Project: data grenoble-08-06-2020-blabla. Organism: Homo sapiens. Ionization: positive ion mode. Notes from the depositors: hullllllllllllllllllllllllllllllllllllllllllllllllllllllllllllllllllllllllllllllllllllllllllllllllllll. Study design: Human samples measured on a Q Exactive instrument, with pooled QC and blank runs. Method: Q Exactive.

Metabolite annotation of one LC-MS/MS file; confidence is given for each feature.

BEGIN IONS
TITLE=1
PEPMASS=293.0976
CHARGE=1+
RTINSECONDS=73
160.0603 100 C6H10NO4+ (*CCN(CC(=O)O)CC(=O)O)
132.0655 73 C5H10NO3+
293.0974 45 precursor
86.0606 17 C4H8NO+
114.0551 15 C5H8NO2+
74.0606 11 C3H8NO+
88.0398 11 C3H6NO2+
102.0552 6 C4H8NO2+
56.0502 5 C3H6N+
60.0452 5 C2H6NO+
END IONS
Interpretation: Level 2: EDTA | C10H16N2O8 | [M+H]+ | O=C(O)CN(CCN(CC(=O)O)CC(=O)O)CC(=O)O. Class: Organic acids and derivatives / Carboxylic acids and derivatives.

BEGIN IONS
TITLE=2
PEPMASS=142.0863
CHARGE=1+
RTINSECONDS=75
142.0862 100 precursor
96.0812 54 C6H10N+
68.0502 15 C4H6N+
72.9378 2
END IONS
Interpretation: Ion formula C7H12NO2+; adduct and structure open. Class: Carboxylic acids and derivatives. Possibly formed in the source. (p = 1.00)

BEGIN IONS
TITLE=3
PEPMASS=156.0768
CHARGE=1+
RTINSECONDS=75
69.0454 100 C3H5N2+
110.0715 98 C5H8N3+
88.0398 95 C3H6NO2+
156.0766 33 precursor
83.0609 8 C4H7N2+ (*Cn1cccn1)
70.0295 5 C3H4NO+
END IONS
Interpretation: Neutral formula C6H9N3O2 ([M+H]+); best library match 3-(1-Pyrazolyl)-alanine, SMILES NC(Cn1cccn1)C(=O)O. Class: Organic acids and derivatives / Carboxylic acids and derivatives.

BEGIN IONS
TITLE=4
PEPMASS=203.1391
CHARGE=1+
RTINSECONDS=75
85.0289 100 C4H5O2+
100.0761 36 C5H10NO+
60.0815 16 C3H10N+
203.1387 14 precursor
145.0494 13
102.0916 7 C5H12NO+
END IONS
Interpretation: Ion formula C9H19N2O3+; adduct and structure open. (p = 0.98).
Structure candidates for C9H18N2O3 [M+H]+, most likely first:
- N-Acetylisoputreanine, CC(=O)NCCCNCCCC(=O)O: 0.18
- not listed: 0.82

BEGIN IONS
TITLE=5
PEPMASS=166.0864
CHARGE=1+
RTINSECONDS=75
166.0861 100 precursor
121.0887 14 C8H11N+•
120.0809 6 C8H10N+
149.0456 5
124.0506 3
74.0243 2 C2H4NO2+
142.0616 1
151.0628 1
84.0447 1 C4H6NO+
107.0732 1
148.0755 1 C9H10NO+
56.0502 1 C3H6N+
87.0445 1 C4H7O2+
END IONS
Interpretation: Ion formula C9H12NO2+; adduct and structure open. (p = 0.98)

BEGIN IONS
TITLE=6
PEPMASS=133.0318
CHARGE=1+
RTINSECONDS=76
87.0268 100 C4H7S+
61.0114 69 C2H5S+
133.0317 59 precursor
85.0290 15 C4H5O2+
85.0113 8 C4H5S+
58.9958 8 C2H3S+
105.0008 7 C3H5O2S+
105.0373 6 C4H9OS+
74.9906 6 C2H3OS+
53.0394 5 C4H5+
75.0269 4 C3H7S+
70.0659 4
END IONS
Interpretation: Ion C5H9O2S+, likely [M+H]+ of C5H8O2S; structure open. Class: Lactones. (p = 0.93).
Structure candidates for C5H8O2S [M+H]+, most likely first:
- 3-methylsulfanyloxolan-2-one, CSC1CCOC1=O: 0.42
- not listed: 0.58

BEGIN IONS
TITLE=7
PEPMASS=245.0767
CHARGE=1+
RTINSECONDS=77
209.0555 100 C9H9N2O4+
125.0346 82 C5H5N2O2+
191.0449 69 C9H7N2O3+
155.0449 54 C6H7N2O3+
179.0449 36 C8H7N2O3+
144.1019 28
167.0451 27 C7H7N2O3+
163.0500 23 C8H7N2O2+
100.0397 21 C4H6NO2+
148.0391 15 C8H6NO2+
120.0444 11 C7H6NO+
245.0778 11 precursor
82.0291 10 C4H4NO+
139.0500 9 C6H7N2O2+
166.0499 8 C8H8NO3+
151.0500 6 C7H7N2O2+
68.0501 6
96.0448 5 C5H6NO+
END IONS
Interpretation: Level 2: Pseudouridine | C9H12N2O6 | [M+H]+ | OCC1OC(c2cnc(O)nc2O)C(O)C1O. Class: Nucleosides, nucleotides, and analogues > Nucleoside and nucleotide analogues.

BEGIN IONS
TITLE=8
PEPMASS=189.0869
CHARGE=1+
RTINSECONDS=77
102.0553 100 C4H8NO2+
126.0914 39
56.0503 33 C3H6N+
84.0813 30 C5H10N+
189.0871 24 precursor
58.0659 11 C3H8N+
143.0813 11 C6H11N2O2+
132.0654 5 C5H10NO3+
70.0658 5 C4H8N+
114.0551 5 C5H8NO2+
END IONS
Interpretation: Ion formula C7H13N2O4+; adduct and structure open. Class: Carboxylic acids and derivatives. Possibly formed in the source. (p = 0.99)
